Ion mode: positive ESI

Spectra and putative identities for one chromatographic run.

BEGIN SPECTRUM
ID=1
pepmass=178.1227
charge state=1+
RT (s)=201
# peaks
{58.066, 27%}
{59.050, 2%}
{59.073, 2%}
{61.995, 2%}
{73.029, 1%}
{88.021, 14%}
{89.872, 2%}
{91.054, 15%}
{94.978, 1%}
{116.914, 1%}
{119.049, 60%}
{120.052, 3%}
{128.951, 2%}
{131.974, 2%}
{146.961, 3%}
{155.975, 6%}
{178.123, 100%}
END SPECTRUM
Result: Ion formula C11H16NO+; adduct and structure open. Estimated probability 1.00.
Ranked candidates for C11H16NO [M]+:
0.34 (3-formylphenyl)methyl-trimethylazanium, C[N+](C)(C)Cc1cccc(C=O)c1
0.27 (2-formylphenyl)methyl-trimethylazanium, C[N+](C)(C)Cc1ccccc1C=O
0.16 trimethyl(phenacyl)azanium, C[N+](C)(C)CC(=O)c1ccccc1
0.04 (4-formylphenyl)methyl-trimethylazanium, C[N+](C)(C)Cc1ccc(C=O)cc1
0.19 not listed
Annotated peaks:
178.123: C11H16NO+ precursor
119.049: C8H7O+ loss of C3H9N
91.054: C7H7+ loss of C4H9NO
58.066: C3H8N+

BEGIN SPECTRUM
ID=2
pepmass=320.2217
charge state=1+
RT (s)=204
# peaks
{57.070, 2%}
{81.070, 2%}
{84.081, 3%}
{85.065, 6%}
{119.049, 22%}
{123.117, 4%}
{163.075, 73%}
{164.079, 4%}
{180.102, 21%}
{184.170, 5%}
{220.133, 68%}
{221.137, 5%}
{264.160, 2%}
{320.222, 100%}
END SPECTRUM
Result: Ion C19H30NO3+, likely [M+H]+ of C19H29NO3; structure open. Class: Benzene and substituted derivatives. Estimated probability 0.99.
Ranked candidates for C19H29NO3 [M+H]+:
0.15 Cc1ccc(C(=O)OCCN2C(C)(C)CC(O)CC2(C)C)cc1 (in silico)
0.85 not listed
Annotated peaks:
320.222: C19H30NO3+ precursor
220.133: C13H18NO2+
184.170: C11H22NO+
180.102: C10H14NO2+
163.075: C10H11O2+
123.117: C9H15+
119.049: C8H7O+
85.065: C5H9O+

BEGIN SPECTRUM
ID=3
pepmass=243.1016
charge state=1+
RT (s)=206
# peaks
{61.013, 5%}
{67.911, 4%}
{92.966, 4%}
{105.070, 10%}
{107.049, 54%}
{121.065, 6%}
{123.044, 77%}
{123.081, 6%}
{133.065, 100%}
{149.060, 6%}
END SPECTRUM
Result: Equol, C15H14O3, [M+H]+, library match (level 2). SMILES Oc1ccc(C2COc3cc(O)ccc3C2)cc1. Belongs to Phenylpropanoids and polyketides > Isoflavonoids.
Annotated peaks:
149.060: C9H9O2+ loss of C6H6O
133.065: C9H9O+
123.044: C7H7O2+
121.065: C8H9O+
107.049: C7H7O+ hydroxybenzyl
105.070: C8H9+

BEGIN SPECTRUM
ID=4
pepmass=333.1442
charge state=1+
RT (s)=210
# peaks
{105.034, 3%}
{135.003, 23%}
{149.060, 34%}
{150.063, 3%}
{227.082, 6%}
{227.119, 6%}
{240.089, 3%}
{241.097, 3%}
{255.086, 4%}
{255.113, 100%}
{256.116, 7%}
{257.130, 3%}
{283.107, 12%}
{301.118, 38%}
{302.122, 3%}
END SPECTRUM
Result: Ion C17H21N2O5+, likely [M+H]+ of C17H20N2O5; structure open. Estimated probability 0.82.
Annotated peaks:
301.118: C16H17N2O4+ loss of CH4O
283.107: C16H15N2O3+ loss of CH6O2
255.113: C15H15N2O2+ loss of C2H6O3
227.119: C14H15N2O+
227.082: C13H11N2O2+
149.060: C9H9O2+
135.003: C2H3N2O5+

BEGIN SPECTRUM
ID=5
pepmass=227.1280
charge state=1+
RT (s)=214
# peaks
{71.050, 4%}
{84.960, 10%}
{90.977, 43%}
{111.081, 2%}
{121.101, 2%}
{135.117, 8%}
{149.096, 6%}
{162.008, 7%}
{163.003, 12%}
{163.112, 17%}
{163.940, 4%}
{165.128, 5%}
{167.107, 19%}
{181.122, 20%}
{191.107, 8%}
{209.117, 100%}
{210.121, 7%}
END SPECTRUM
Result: Ion C12H19O4+, likely [M+H]+ of C12H18O4; structure open. Estimated probability 0.97.
Ranked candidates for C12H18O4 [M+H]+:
0.07 CC1(CC(=O)O)CCC2C1C(=O)OC2(C)C
0.06 2-butylidene-3-ethylidenehexanedioic acid, CC=C(CCC(=O)O)C(=CCCC)C(=O)O
0.87 not listed
Annotated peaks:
209.117: C12H17O3+ loss of H2O
191.107: C12H15O2+ loss of 2 H2O
181.122: C11H17O2+ loss of CH2O2
167.107: C10H15O2+ loss of C2H4O2
165.128: C11H17O+ loss of CH2O3
163.112: C11H15O+ loss of CH2O2 + H2O
149.096: C10H13O+ loss of C2H6O3
135.117: C10H15+ loss of C2H4O4

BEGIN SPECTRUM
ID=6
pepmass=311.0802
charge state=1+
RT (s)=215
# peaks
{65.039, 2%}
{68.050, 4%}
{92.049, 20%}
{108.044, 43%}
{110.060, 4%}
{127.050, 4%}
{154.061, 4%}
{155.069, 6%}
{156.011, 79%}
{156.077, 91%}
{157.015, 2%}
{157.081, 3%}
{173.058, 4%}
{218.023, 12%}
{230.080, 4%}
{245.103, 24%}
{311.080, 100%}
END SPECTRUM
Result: C12H14N4O4S, seen as [M+H]+. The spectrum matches Sulfadimethoxine, n1c(OC)cc(NS(=O)(=O)c2ccc(N)cc2)nc1OC (MSI level 2). Alternative with the same formula: Sulfadoxine (COc1ncnc(NS(=O)(=O)c2ccc(N)cc2)c1OC). Belongs to Benzene and substituted derivatives.
Annotated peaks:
311.080: C12H15N4O4S+ precursor
245.103: C12H13N4O2+ loss of H2O2S
218.023: C6H8N3O4S+ loss of C6H7N
156.077: C6H10N3O2+
156.011: C6H6NO2S+
154.061: C6H8N3O2+
127.050: C5H7N2O2+
110.060: C6H8NO+
108.044: C6H6NO+
92.049: C6H6N+
65.039: C5H5+

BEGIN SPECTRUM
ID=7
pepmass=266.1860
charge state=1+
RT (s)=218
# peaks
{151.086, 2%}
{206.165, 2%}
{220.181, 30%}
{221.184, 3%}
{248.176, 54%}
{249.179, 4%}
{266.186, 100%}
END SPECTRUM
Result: Ion C14H24N3O2+, likely [M+H]+ of C14H23N3O2; structure open. Estimated probability 0.87.
Annotated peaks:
266.186: C14H24N3O2+ precursor
248.176: C14H22N3O+ loss of H2O
220.181: C13H22N3+ loss of CH2O2

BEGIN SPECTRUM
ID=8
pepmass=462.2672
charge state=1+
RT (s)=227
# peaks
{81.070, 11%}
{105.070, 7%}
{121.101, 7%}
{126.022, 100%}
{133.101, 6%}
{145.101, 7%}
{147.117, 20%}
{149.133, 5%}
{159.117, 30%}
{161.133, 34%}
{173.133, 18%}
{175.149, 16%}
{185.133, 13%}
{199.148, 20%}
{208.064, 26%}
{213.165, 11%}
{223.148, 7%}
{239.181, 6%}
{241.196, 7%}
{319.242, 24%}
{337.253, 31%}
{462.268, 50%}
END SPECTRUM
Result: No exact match. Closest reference: taurohyocholic acid, CC(CCC(=O)NCCS(=O)(=O)O)C1CCC2C3C(O)C(O)C4CC(O)CCC4(C)C3CCC12C ([M+H-2H2O]+ 480.2778), shifted by -18.0106 (-H2O). Ion formula C26H40NO4S+. The scaffold is a hypothesis.
Annotated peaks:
462.268: C26H40NO4S+ precursor
337.253: C24H33O+
319.242: C24H31+
223.148: C17H19+
213.165: C16H21+
208.064: C7H14NO4S+
199.148: C15H19+
185.133: C14H17+
175.149: C13H19+
173.133: C13H17+
161.133: C12H17+
159.117: C12H15+
149.133: C11H17+
147.117: C11H15+
145.101: C11H13+
133.101: C10H13+
126.022: C2H8NO3S+
121.101: C9H13+
105.070: C8H9+
81.070: C6H9+

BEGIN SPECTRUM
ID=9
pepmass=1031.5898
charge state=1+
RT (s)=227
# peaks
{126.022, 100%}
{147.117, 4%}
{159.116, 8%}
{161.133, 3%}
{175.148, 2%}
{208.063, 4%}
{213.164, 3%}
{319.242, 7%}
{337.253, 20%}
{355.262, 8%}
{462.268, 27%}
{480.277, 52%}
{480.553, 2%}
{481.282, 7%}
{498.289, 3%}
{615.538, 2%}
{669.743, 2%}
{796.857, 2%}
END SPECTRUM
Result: Ion formula C52H91N2O14S2+; adduct and structure open. Class: Steroids and steroid derivatives. Estimated probability 1.00.
Ranked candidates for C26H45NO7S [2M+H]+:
0.30 taurohyocholic acid, CC(CCC(=O)NCCS(=O)(=O)O)C1CCC2C3C(O)C(O)C4CC(O)CCC4(C)C3CCC12C
0.70 not listed
Annotated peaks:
462.268: C26H40NO4S+
355.262: C24H35O2+
159.116: C12H15+
147.117: C11H15+
126.022: C2H8NO3S+

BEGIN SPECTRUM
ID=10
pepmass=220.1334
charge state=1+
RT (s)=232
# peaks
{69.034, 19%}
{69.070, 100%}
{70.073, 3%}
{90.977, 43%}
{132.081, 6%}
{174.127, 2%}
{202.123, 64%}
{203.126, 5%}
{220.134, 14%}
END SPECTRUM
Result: Ion C13H18NO2+, likely [M+H]+ of C13H17NO2; structure open. Estimated probability 0.90.
Annotated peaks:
220.134: C13H18NO2+ precursor
202.123: C13H16NO+ loss of H2O
132.081: C9H10N+ loss of C4H8O2
69.070: C5H9+
69.034: C4H5O+

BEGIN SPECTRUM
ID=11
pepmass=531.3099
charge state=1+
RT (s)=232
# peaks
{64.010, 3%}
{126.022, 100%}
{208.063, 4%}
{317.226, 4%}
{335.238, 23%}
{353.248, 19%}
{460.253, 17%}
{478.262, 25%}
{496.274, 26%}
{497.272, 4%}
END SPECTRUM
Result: Ion C26H47N2O7S+, likely [M+NH4]+ of C26H43NO7S; structure open. Class: Steroids and steroid derivatives. Estimated probability 0.98.
Ranked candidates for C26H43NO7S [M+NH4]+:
0.14 CC(CCC(=O)NCCS(=O)(=O)O)C1CCC2C3C(=O)C(O)C4CC(O)CCC4(C)C3CCC12C (in silico)
0.14 7-oxo-taurodeoxycholate, CC(CCC(=O)NCCS(=O)(=O)O)C1CCC2C3C(=O)CC4CC(O)CCC4(C)C3CC(O)C12C
0.72 not listed
Annotated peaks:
496.274: C26H42NO6S+ loss of H2O + NH3
478.262: C26H40NO5S+ loss of 2 H2O + NH3
460.253: C26H38NO4S+ loss of H9NO3
126.022: C2H8NO3S+

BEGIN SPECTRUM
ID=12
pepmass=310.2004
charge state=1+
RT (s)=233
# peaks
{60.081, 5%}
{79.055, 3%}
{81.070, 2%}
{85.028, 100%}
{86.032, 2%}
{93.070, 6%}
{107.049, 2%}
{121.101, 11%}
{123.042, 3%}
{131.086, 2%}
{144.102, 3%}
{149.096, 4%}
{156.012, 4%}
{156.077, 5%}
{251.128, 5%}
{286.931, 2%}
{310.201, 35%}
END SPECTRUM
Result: acylcarnitine; CAR 10:3; C17H27NO4; [M+H]+. Double-bond position and branching are not determined.
Annotated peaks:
310.201: C17H28NO4+ precursor
251.128: C14H19O4+ loss of C3H9N
121.101: C9H13+
93.070: C7H9+
85.028: C4H5O2+
60.081: C3H10N+

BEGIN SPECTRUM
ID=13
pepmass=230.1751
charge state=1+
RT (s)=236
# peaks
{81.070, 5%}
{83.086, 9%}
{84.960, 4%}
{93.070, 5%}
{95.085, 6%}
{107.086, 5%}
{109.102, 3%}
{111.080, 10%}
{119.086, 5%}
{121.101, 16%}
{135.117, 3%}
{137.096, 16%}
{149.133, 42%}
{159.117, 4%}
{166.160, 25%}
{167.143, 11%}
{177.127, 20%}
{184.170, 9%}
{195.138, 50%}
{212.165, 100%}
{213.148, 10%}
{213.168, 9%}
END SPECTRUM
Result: Ion C12H24NO3+, likely [M+H]+ of C12H23NO3; structure open. Class: Fatty Acyls. Estimated probability 0.95.
Ranked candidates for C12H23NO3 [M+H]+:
0.21 12-amino-12-oxododecanoic acid, NC(=O)CCCCCCCCCCC(=O)O (in silico)
0.79 not listed
Annotated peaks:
213.148: C12H21O3+ loss of NH3
212.165: C12H22NO2+ loss of H2O
195.138: C12H19O2+ loss of H2O + NH3
184.170: C11H22NO+ loss of CH2O2
177.127: C12H17O+ loss of 2 H2O + NH3
167.143: C11H19O+ loss of CH5NO2
166.160: C11H20N+ loss of CH2O2 + H2O
149.133: C11H17+ loss of CH7NO3
137.096: C9H13O+ loss of C3H11NO2
121.101: C9H13+
119.086: C9H11+
111.080: C7H11O+
107.086: C8H11+
95.085: C7H11+
93.070: C7H9+
83.086: C6H11+
81.070: C6H9+

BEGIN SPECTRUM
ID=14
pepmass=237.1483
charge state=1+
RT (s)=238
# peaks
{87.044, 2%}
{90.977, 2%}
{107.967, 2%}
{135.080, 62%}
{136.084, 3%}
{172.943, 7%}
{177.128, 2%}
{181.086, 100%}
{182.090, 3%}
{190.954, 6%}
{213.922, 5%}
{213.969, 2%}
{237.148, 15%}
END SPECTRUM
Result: Ion formula C14H21O3+; adduct and structure open. Estimated probability 1.00.
Annotated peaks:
237.148: C14H21O3+ precursor
181.086: C10H13O3+ loss of C4H8
135.080: C9H11O+

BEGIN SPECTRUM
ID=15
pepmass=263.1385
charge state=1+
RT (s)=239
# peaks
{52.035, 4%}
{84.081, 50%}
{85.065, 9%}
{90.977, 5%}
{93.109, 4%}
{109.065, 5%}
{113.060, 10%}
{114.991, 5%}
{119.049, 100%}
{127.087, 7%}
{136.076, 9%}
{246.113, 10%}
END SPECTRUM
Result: Precursor ion composition C14H19N2O3+; no structure assigned.
Annotated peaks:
246.113: C14H16NO3+ loss of NH3
136.076: C8H10NO+
127.087: C6H11N2O+
119.049: C8H7O+
113.060: C6H9O2+
109.065: C7H9O+
85.065: C5H9O+
84.081: C5H10N+

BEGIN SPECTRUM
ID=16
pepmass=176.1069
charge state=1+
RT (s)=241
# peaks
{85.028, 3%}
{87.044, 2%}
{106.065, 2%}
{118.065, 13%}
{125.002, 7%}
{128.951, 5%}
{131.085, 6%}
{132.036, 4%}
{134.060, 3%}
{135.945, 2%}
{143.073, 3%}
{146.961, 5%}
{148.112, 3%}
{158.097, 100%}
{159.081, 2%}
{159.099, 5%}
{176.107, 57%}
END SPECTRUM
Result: Ion formula C11H14NO+; adduct and structure open. Estimated probability 0.98.
Annotated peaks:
176.107: C11H14NO+ precursor
158.097: C11H12N+ loss of H2O
131.085: C10H11+ loss of CH3NO
118.065: C8H8N+ loss of C3H6O

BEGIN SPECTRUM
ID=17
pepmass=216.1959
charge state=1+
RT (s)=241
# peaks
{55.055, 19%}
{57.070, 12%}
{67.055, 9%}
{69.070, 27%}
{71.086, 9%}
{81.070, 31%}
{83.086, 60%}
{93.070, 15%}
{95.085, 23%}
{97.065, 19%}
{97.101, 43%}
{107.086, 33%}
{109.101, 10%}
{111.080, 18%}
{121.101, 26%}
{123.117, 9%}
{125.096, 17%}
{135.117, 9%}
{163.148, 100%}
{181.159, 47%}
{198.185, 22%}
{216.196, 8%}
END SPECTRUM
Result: Ion formula C12H26NO2+; adduct and structure open. Class: Fatty Acyls. Estimated probability 1.00.
Annotated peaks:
216.196: C12H26NO2+ precursor
198.185: C12H24NO+ loss of H2O
181.159: C12H21O+ loss of H2O + NH3
163.148: C12H19+ loss of 2 H2O + NH3
135.117: C10H15+ loss of C2H11NO2
123.117: C9H15+ loss of C3H11NO2
121.101: C9H13+ loss of C3H13NO2
111.080: C7H11O+
109.101: C8H13+
107.086: C8H11+
97.101: C7H13+
97.065: C6H9O+
95.085: C7H11+
93.070: C7H9+
83.086: C6H11+
81.070: C6H9+
71.086: C5H11+
69.070: C5H9+
67.055: C5H7+
57.070: C4H9+
55.055: C4H7+

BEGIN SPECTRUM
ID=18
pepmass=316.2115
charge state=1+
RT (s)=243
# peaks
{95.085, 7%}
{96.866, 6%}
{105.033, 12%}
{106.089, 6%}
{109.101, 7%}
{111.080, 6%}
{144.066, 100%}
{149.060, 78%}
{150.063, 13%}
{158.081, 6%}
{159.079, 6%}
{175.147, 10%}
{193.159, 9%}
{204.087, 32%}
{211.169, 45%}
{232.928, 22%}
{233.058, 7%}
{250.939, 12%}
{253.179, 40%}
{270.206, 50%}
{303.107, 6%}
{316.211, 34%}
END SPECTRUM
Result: Ion C16H30NO5+, likely [M+H]+ of C16H29NO5; structure open. Class: Carboxylic acids and derivatives. Estimated probability 0.89.
Annotated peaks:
316.211: C16H30NO5+ precursor
270.206: C15H28NO3+ loss of CH2O2
253.179: C15H25O3+ loss of CH5NO2
211.169: C13H23O2+
204.087: C8H14NO5+
193.159: C13H21O+
175.147: C13H19+
158.081: C7H12NO3+
149.060: C9H9O2+
144.066: C6H10NO3+
111.080: C7H11O+
109.101: C8H13+
105.033: C7H5O+
95.085: C7H11+

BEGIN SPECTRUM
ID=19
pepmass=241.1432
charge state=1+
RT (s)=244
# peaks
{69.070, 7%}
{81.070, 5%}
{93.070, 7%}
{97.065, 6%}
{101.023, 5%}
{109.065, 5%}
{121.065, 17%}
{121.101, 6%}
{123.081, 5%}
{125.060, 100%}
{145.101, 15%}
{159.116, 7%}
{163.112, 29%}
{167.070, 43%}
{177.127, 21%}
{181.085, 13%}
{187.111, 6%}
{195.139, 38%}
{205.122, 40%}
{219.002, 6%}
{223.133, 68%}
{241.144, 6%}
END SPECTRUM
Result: Ion C13H21O4+, likely [M+H]+ of C13H20O4; structure open. Estimated probability 0.93.
Annotated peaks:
241.144: C13H21O4+ precursor
223.133: C13H19O3+ loss of H2O
205.122: C13H17O2+ loss of 2 H2O
195.139: C12H19O2+ loss of CH2O2
187.111: C13H15O+ loss of 3 H2O
181.085: C10H13O3+ loss of C3H8O
177.127: C12H17O+ loss of CH2O2 + H2O
167.070: C9H11O3+ loss of C4H10O
163.112: C11H15O+ loss of C2H6O3
159.116: C12H15+ loss of CH6O4
145.101: C11H13+ loss of C2H8O4
125.060: C7H9O2+
123.081: C8H11O+
121.101: C9H13+
121.065: C8H9O+
109.065: C7H9O+
101.023: C4H5O3+
97.065: C6H9O+
93.070: C7H9+
81.070: C6H9+
69.070: C5H9+

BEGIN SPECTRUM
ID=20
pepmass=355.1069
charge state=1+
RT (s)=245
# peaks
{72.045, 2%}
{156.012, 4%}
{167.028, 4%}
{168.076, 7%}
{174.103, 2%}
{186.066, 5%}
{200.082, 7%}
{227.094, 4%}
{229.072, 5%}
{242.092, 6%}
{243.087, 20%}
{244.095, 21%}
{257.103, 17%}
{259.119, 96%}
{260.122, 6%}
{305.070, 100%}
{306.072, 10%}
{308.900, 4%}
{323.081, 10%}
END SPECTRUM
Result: Ion C14H19N4O5S+, likely [M+H]+ of C14H18N4O5S; structure open. Estimated probability 0.97.
Annotated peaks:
323.081: C13H15N4O4S+ loss of CH4O
305.070: C13H13N4O3S+ loss of CH6O2
259.119: C13H15N4O2+ loss of CH4O3S
257.103: C13H13N4O2+ loss of CH6O3S
244.095: C12H12N4O2+•
243.087: C12H11N4O2+
242.092: C13H12N3O2+
229.072: C11H9N4O2+
200.082: C11H10N3O+
186.066: C10H8N3O+
168.076: C7H10N3O2+
167.028: C7H7N2OS+
156.012: C6H6NO2S+
